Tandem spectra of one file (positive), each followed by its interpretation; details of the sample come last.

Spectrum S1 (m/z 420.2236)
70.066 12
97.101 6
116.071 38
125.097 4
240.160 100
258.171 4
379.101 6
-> The ion is C19H34NO9+. Class: Fatty Acyls. RT 272 s.
Fragment ions: 70.066: C4H8N+; 97.101: C7H13+; 116.071: C5H10NO2+; 125.097: C8H13O+; 240.160: C13H22NO3+; 258.171: C13H24NO4+

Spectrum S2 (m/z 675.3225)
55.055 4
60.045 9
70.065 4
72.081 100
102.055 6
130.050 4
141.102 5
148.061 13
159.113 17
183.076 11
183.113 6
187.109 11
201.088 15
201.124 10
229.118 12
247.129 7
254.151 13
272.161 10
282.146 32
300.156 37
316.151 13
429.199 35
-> C28H47N6O13+; most likely C28H46N6O13 as [M+H]+. No structure assigned. RT 262 s.
Fragment ions: 60.045: C2H6NO+; 72.081: C4H10N+; 102.055: C4H8NO2+; 141.102: C7H13N2O+; 148.061: C5H10NO4+; 159.113: C7H15N2O2+; 183.076: C8H11N2O3+; 183.113: C9H15N2O2+; 187.109: C8H15N2O3+; 201.088: C8H13N2O4+; 201.124: C9H17N2O3+; 229.118: C10H17N2O4+; 247.129: C10H19N2O5+; 254.151: C12H20N3O3+; 272.161: C12H22N3O4+; 282.146: C13H20N3O4+; 300.156: C13H22N3O5+; 316.151: C13H22N3O6+
Ranked candidates for C28H46N6O13 [M+H]+: CC(=O)NC(C)C(=O)NC(CO)C(=O)NC(C(=O)NC(CCC(=O)O)C(=O)NC(C(=O)NC(CCC(=O)O)C(=O)O)C(C)C)C(C)C (in silico), p=0.15; something else, p=0.85

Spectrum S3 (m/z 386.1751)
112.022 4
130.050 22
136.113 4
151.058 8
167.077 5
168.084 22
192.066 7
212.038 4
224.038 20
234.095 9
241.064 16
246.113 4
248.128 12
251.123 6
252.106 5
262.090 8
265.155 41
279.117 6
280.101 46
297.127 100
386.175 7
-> Best formula C17H27N3O5S as [M+H]+; not identified further. RT 278 s.
Fragment ions: 112.022: C5H6NS+; 130.050: C5H8NO3+; 136.113: C9H14N+; 151.058: C9H11S+; 168.084: C9H14NS+; 192.066: C10H10NO3+; 212.038: C9H10NO3S+; 224.038: C10H10NO3S+; 234.095: C13H16NOS+; 241.064: C10H13N2O3S+; 246.113: C14H16NO3+; 248.128: C14H18NO3+; 251.123: C13H19N2OS+; 252.106: C13H18NO2S+; 262.090: C14H16NO2S+; 265.155: C14H21N2O3+; 279.117: C14H19N2O2S+; 280.101: C14H18NO3S+; 297.127: C14H21N2O3S+ (loss of C3H7NO2); 386.175: C17H28N3O5S+ (precursor)

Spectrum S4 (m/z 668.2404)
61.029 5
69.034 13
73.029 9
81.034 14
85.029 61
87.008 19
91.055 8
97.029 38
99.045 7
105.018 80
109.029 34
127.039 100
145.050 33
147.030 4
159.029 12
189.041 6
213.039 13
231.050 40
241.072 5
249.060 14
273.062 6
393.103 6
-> C27H42NO18+; most likely C27H38O18 as [M+NH4]+. No structure assigned. RT 266 s.
Fragment ions: 61.029: C2H5O2+; 69.034: C4H5O+; 73.029: C3H5O2+; 81.034: C5H5O+; 85.029: C4H5O2+; 87.008: C3H3O3+; 91.055: C7H7+; 97.029: C5H5O2+; 99.045: C5H7O2+; 105.018: C3H5O4+; 109.029: C6H5O2+; 127.039: C6H7O3+; 145.050: C6H9O4+; 147.030: C5H7O5+; 159.029: C6H7O5+; 213.039: C9H9O6+; 231.050: C9H11O7+; 273.062: C11H13O8+; 393.103: C15H21O12+

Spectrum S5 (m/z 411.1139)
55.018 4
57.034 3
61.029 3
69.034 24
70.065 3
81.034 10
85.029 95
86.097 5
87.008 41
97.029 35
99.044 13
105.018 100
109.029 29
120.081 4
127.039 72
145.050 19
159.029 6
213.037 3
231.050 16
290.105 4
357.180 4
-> Best ion formula, uncertain: C15H23O13+. RT 251 s.
Fragment ions: 69.034: C4H5O+; 81.034: C5H5O+; 85.029: C4H5O2+; 87.008: C3H3O3+; 97.029: C5H5O2+; 99.044: C5H7O2+; 105.018: C3H5O4+; 109.029: C6H5O2+; 127.039: C6H7O3+; 145.050: C6H9O4+; 159.029: C6H7O5+; 231.050: C9H11O7+

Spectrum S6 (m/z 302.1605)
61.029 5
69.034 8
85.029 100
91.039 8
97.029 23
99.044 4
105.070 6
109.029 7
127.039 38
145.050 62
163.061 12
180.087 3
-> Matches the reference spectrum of Phenylethyl 2-Glucoside. Formula C14H20O6, ion [M+NH4]+, structure OCC1OC(OCCc2ccccc2)C(O)C(O)C1O. A positional isomer or stereoisomer could give the same spectrum. Compound class: Organic oxygen compounds / Organooxygen compounds. RT 262 s.
Fragment ions: 61.029: C2H5O2+; 69.034: C4H5O+; 85.029: C4H5O2+; 91.039: C3H7O3+; 97.029: C5H5O2+; 99.044: C5H7O2+; 105.070: C8H9+; 109.029: C6H5O2+; 127.039: C6H7O3+; 145.050: C6H9O4+; 163.061: C6H11O5+; 180.087: C6H14NO5+

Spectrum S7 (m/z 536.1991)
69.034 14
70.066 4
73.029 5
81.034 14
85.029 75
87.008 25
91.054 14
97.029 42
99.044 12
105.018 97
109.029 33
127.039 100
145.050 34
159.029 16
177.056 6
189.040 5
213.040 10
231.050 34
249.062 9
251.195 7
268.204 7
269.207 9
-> C22H34NO14+; most likely C22H30O14 as [M+NH4]+. No structure assigned. Class: Organooxygen compounds. RT 264 s.
Fragment ions: 69.034: C4H5O+; 73.029: C3H5O2+; 81.034: C5H5O+; 85.029: C4H5O2+; 87.008: C3H3O3+; 91.054: C7H7+; 97.029: C5H5O2+; 99.044: C5H7O2+; 105.018: C3H5O4+; 109.029: C6H5O2+; 127.039: C6H7O3+; 145.050: C6H9O4+; 159.029: C6H7O5+; 189.040: C7H9O6+; 213.040: C9H9O6+; 231.050: C9H11O7+; 249.062: C9H13O8+

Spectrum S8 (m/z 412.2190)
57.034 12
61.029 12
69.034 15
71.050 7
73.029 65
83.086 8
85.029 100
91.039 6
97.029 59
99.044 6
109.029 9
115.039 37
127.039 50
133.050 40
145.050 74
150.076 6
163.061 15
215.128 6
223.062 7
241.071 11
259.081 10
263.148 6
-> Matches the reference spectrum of 3-Hexenylvicianoside. Formula C17H30O10, ion [M+NH4]+, structure C1(OCC2OC(OCCC=CCC)C(O)C(O)C2O)OCC(O)C(O)C1O. Isomers are not excluded. Compound class: Lipids and lipid-like molecules / Fatty Acyls. RT 271 s.
Fragment ions: 57.034: C3H5O+; 61.029: C2H5O2+; 69.034: C4H5O+; 71.050: C4H7O+; 73.029: C3H5O2+; 83.086: C6H11+; 85.029: C4H5O2+; 91.039: C3H7O3+; 97.029: C5H5O2+; 99.044: C5H7O2+; 109.029: C6H5O2+; 115.039: C5H7O3+; 127.039: C6H7O3+; 133.050: C5H9O4+; 145.050: C6H9O4+; 150.076: C5H12NO4+; 163.061: C6H11O5+; 215.128: C11H19O4+; 263.148: C12H23O6+

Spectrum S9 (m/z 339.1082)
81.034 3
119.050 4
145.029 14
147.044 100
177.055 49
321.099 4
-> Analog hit: 3-[4-[(2S,3R,4S,5S,6R)-3,4,5-trihydroxy-6-(hydroxymethyl)oxan-2-yl]oxyphenyl]prop-2-enoic acid | O=C(O)C=Cc1ccc(OC2OC(CO)C(O)C(O)C2O)cc1 | [M+H]+ | delta +12.0000 | +C. 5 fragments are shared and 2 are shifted. Formula C16H18O8, [M+H]+. The link is tentative. RT 273 s.
Fragment ions: 81.034: C5H5O+; 119.050: C8H7O+; 147.044: C9H7O2+; 177.055: C10H9O3+

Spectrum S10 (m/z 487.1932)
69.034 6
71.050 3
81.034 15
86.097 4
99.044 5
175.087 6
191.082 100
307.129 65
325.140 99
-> The ion is C21H31N2O11+. RT 253 s.
Fragment ions: 69.034: C4H5O+; 81.034: C5H5O+; 86.097: C5H12N+; 99.044: C5H7O2+; 175.087: C10H11N2O+; 191.082: C10H11N2O2+; 307.129: C15H19N2O5+; 325.140: C15H21N2O6+

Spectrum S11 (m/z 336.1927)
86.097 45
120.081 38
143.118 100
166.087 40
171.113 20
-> C17H26N3O4+; most likely C17H25N3O4 as [M+H]+. No structure assigned. RT 278 s.
Fragment ions: 86.097: C5H12N+; 120.081: C8H10N+; 143.118: C7H15N2O+; 166.087: C9H12NO2+; 171.113: C8H15N2O2+
Ranked candidates for C17H25N3O4 [M+H]+: Gly-Leu-Phe, CC(C)CC(NC(=O)CN)C(=O)NC(Cc1ccccc1)C(=O)O, p=0.20; Leu-Gly-Phe, CC(C)CC(N)C(=O)NCC(=O)NC(Cc1ccccc1)C(=O)O, p=0.05; Val-Ala-Phe, CC(NC(=O)C(N)C(C)C)C(=O)NC(Cc1ccccc1)C(=O)O, p=0.04; something else, p=0.71

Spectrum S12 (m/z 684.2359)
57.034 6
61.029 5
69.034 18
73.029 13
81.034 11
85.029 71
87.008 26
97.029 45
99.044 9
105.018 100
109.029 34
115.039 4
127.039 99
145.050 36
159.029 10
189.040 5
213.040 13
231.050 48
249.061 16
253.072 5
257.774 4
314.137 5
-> The ion is C27H42NO19+. RT 248 s.
Fragment ions: 57.034: C3H5O+; 61.029: C2H5O2+; 69.034: C4H5O+; 73.029: C3H5O2+; 81.034: C5H5O+; 85.029: C4H5O2+; 87.008: C3H3O3+; 97.029: C5H5O2+; 99.044: C5H7O2+; 105.018: C3H5O4+; 109.029: C6H5O2+; 115.039: C5H7O3+; 127.039: C6H7O3+; 145.050: C6H9O4+; 159.029: C6H7O5+; 189.040: C7H9O6+; 213.040: C9H9O6+; 231.050: C9H11O7+; 249.061: C9H13O8+; 253.072: C12H13O6+

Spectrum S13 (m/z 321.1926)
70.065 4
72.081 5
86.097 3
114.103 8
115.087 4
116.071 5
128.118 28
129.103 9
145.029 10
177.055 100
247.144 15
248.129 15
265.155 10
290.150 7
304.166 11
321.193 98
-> C16H25N4O3+; most likely C16H24N4O3 as [M+H]+. No structure assigned. Class: Cinnamic acids and derivatives. RT 244 s.
Fragment ions: 70.065: C4H8N+; 72.081: C4H10N+; 114.103: C5H12N3+; 116.071: C5H10NO2+; 128.118: C6H14N3+; 129.103: C6H13N2O+; 145.029: C9H5O2+; 177.055: C10H9O3+; 247.144: C14H19N2O2+ (loss of C2H6N2O); 248.129: C14H18NO3+ (loss of C2H7N3); 265.155: C14H21N2O3+ (loss of C2H4N2); 290.150: C15H20N3O3+ (loss of CH5N); 304.166: C16H22N3O3+ (loss of NH3); 321.193: C16H25N4O3+ (precursor)
Ranked candidates for C16H24N4O3 [M+H]+: CN=C(N)NCCCCNC(=O)C=Cc1ccc(O)c(OC)c1 (in silico), p=0.20; something else, p=0.80

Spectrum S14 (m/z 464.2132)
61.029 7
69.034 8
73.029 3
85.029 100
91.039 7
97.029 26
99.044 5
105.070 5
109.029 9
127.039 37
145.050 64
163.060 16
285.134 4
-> C20H34NO11+; most likely C20H30O11 as [M+NH4]+. No structure assigned. Class: Organooxygen compounds. RT 240 s.
Fragment ions: 61.029: C2H5O2+; 69.034: C4H5O+; 85.029: C4H5O2+; 91.039: C3H7O3+; 97.029: C5H5O2+; 99.044: C5H7O2+; 105.070: C8H9+; 109.029: C6H5O2+; 127.039: C6H7O3+; 145.050: C6H9O4+; 163.060: C6H11O5+
Ranked candidates for C20H30O11 [M+NH4]+: OCC1OC(OCC2OC(OCCc3ccccc3)C(O)C(O)C2O)C(O)C(O)C1O, p=0.13; Phenethyl sophoroside, OCC1OC(OC2C(OCCc3ccccc3)OC(CO)C(O)C2O)C(O)C(O)C1O, p=0.07; something else, p=0.80

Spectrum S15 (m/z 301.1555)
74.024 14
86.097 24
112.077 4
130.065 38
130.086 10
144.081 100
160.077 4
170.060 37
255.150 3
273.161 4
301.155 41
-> The ion is C17H21N2O3+. RT 273 s.
Fragment ions: 74.024: C2H4NO2+; 86.097: C5H12N+; 130.065: C9H8N+; 130.086: C6H12NO2+; 144.081: C10H10N+; 170.060: C11H8NO+; 273.161: C16H21N2O2+ (loss of CO); 301.155: C17H21N2O3+ (precursor)

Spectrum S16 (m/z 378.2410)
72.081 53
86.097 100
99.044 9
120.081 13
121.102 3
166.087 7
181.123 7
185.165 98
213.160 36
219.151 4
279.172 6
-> C20H32N3O4+; most likely C20H31N3O4 as [M+H]+. No structure assigned. Class: Polypeptides. RT 279 s.
Fragment ions: 72.081: C4H10N+; 86.097: C5H12N+; 99.044: C5H7O2+; 120.081: C8H10N+; 166.087: C9H12NO2+; 181.123: C11H17O2+; 185.165: C10H21N2O+; 213.160: C11H21N2O2+; 279.172: C15H23N2O3+ (loss of C5H9NO)
Ranked candidates for C20H31N3O4 [M+H]+: Ile-Val-Phe, CCC(C)C(N)C(=O)NC(C(=O)NC(Cc1ccccc1)C(=O)O)C(C)C, p=0.44; Leu-Val-Phe, CC(C)CC(N)C(=O)NC(C(=O)NC(Cc1ccccc1)C(=O)O)C(C)C, p=0.04; Val-Ile-Phe, CCC(C)C(NC(=O)C(N)C(C)C)C(=O)NC(Cc1ccccc1)C(=O)O, p=0.03; something else, p=0.49

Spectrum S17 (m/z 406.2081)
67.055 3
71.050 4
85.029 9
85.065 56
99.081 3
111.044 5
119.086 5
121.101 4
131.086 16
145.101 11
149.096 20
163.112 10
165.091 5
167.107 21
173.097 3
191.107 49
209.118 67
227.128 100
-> Neutral formula C18H28O9 ([M+NH4]+); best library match 12:4+3O fatty acyl hexoside, SMILES O=C(O)CC1CCC(=O)C1CC=CCCOC1OC(CO)C(O)C(O)C1O. Regioisomers cannot be ruled out by MS2. Class: Fatty Acyls. RT 249 s.
Fragment ions: 67.055: C5H7+; 71.050: C4H7O+; 85.029: C4H5O2+; 85.065: C5H9O+; 99.081: C6H11O+; 111.044: C6H7O2+; 119.086: C9H11+; 121.101: C9H13+; 131.086: C10H11+; 145.101: C11H13+; 149.096: C10H13O+; 163.112: C11H15O+; 165.091: C10H13O2+; 167.107: C10H15O2+; 173.097: C12H13O+; 191.107: C12H15O2+; 209.118: C12H17O3+; 227.128: C12H19O4+

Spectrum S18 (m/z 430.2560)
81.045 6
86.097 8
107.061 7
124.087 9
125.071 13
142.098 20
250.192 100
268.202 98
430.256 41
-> C20H36N3O7+; most likely C20H35N3O7 as [M+H]+. No structure assigned. Class: Fatty Acyls. RT 248 s.
Fragment ions: 81.045: C4H5N2+; 86.097: C5H12N+; 107.061: C6H7N2+; 124.087: C6H10N3+; 125.071: C6H9N2O+; 142.098: C6H12N3O+; 250.192: C14H24N3O+; 268.202: C14H26N3O2+; 430.256: C20H36N3O7+ (precursor)
Ranked candidates for C20H35N3O7 [M+H]+: CCCCCCCC(=O)NC(COC1OC(CO)C(O)C(O)C1O)Cc1cnc[nH]1 (in silico), p=0.22; something else, p=0.78

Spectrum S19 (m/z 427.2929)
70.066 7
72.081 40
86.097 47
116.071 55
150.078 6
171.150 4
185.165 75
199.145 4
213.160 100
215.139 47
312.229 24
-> C21H39N4O5+; most likely C21H38N4O5 as [M+H]+. No structure assigned. RT 256 s.
Fragment ions: 70.066: C4H8N+; 72.081: C4H10N+; 86.097: C5H12N+; 116.071: C5H10NO2+; 185.165: C10H21N2O+; 199.145: C10H19N2O2+; 213.160: C11H21N2O2+; 215.139: C10H19N2O3+; 312.229: C16H30N3O3+
Ranked candidates for C21H38N4O5 [M+H]+: CC(C)CC(N)C(=O)NC(C(=O)NC(C(=O)N1CCCC1C(=O)O)C(C)C)C(C)C (in silico), p=0.05; CCC(C)C(N)C(=O)NC(C(=O)NC(C(=O)N1CCCC1C(=O)O)C(C)C)C(C)C (in silico), p=0.05; something else, p=0.90

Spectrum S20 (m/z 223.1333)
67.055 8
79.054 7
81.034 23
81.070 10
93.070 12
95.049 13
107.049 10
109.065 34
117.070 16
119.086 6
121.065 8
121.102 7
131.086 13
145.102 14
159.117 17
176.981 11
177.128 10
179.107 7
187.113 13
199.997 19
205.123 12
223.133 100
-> The ion is C13H19O3+. RT 271 s.
Fragment ions: 67.055: C5H7+; 79.054: C6H7+; 81.034: C5H5O+; 81.070: C6H9+; 93.070: C7H9+; 95.049: C6H7O+; 107.049: C7H7O+; 109.065: C7H9O+; 117.070: C9H9+; 119.086: C9H11+; 121.065: C8H9O+; 121.102: C9H13+; 131.086: C10H11+ (loss of C3H8O3); 145.102: C11H13+ (loss of C2H6O3); 159.117: C12H15+ (loss of CH2O2 + H2O); 177.128: C12H17O+ (loss of CH2O2); 179.107: C11H15O2+ (loss of C2H4O); 187.113: C13H15O+ (loss of 2 H2O); 205.123: C13H17O2+ (loss of H2O); 223.133: C13H19O3+ (precursor)

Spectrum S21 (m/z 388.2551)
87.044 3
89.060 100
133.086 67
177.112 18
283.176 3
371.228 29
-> Octaethylene glycol, OCCOCCOCCOCCOCCOCCOCCOCCO; C16H34O9, [M+NH4]+. No standard was run. Class: Organooxygen compounds. RT 245 s.
Fragment ions: 89.060: C4H9O2+ from *CCOCCO; 133.086: C6H13O3+ from *CCOCCOCCO; 177.112: C8H17O4+ from *CCOCCOCCOCCO; 371.228: C16H35O9+ (loss of NH3)
Ranked candidates for C16H34O9 [M+NH4]+: Octaethylene glycol, OCCOCCOCCOCCOCCOCCOCCOCCO, p=0.91; something else, p=0.09

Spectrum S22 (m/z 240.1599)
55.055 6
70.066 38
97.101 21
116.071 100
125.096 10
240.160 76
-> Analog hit: 3-hydroxylauroyl proline | CCCCCCCCCC(O)CC(=O)N1CCCC1C(=O)O | [M+H-H2O]+ | delta -56.0626 | -C4H8. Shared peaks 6, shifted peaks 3. That gives C13H22NO3+. The scaffold is a hypothesis. RT 278 s.
Fragment ions: 55.055: C4H7+; 70.066: C4H8N+; 97.101: C7H13+; 116.071: C5H10NO2+; 125.096: C8H13O+; 240.160: C13H22NO3+ (precursor)

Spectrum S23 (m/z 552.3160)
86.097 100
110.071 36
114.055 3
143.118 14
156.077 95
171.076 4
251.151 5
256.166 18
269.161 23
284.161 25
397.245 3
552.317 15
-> C25H42N7O7+; most likely C25H41N7O7 as [M+H]+. No structure assigned. Class: Polypeptides. RT 255 s.
Fragment ions: 86.097: C5H12N+; 110.071: C5H8N3+; 143.118: C7H15N2O+; 156.077: C6H10N3O2+; 251.151: C12H19N4O2+; 256.166: C12H22N3O3+; 284.161: C13H22N3O4+; 552.317: C25H42N7O7+ (precursor)

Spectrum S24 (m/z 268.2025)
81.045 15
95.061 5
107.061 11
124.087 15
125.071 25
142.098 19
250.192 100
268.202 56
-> The ion is C14H26N3O2+. Class: Fatty Acyls. RT 250 s.
Fragment ions: 81.045: C4H5N2+; 95.061: C5H7N2+; 107.061: C6H7N2+; 124.087: C6H10N3+; 125.071: C6H9N2O+; 142.098: C6H12N3O+; 250.192: C14H24N3O+ (loss of H2O); 268.202: C14H26N3O2+ (precursor)

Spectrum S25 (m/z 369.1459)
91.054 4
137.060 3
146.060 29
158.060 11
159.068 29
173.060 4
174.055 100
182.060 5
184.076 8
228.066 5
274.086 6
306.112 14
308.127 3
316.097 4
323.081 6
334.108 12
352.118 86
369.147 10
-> The ion is C20H21N2O5+. RT 265 s.
Fragment ions: 91.054: C7H7+; 146.060: C9H8NO+; 158.060: C10H8NO+; 159.068: C10H9NO+•; 174.055: C10H8NO2+; 182.060: C12H8NO+; 184.076: C12H10NO+; 228.066: C13H10NO3+; 274.086: C18H12NO2+ (loss of C2H9NO3); 306.112: C19H16NO3+ (loss of CH5NO2); 334.108: C20H16NO4+ (loss of H2O + NH3); 352.118: C20H18NO5+ (loss of NH3); 369.147: C20H21N2O5+ (precursor)

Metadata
MS platform: Q Exactive
Study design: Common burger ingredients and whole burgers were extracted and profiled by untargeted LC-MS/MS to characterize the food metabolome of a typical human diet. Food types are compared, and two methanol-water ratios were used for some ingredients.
Extract: methanol-water 1:1
Material: Tomato
Method: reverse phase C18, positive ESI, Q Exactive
Study: Burger ingredients common human diet
Keywords: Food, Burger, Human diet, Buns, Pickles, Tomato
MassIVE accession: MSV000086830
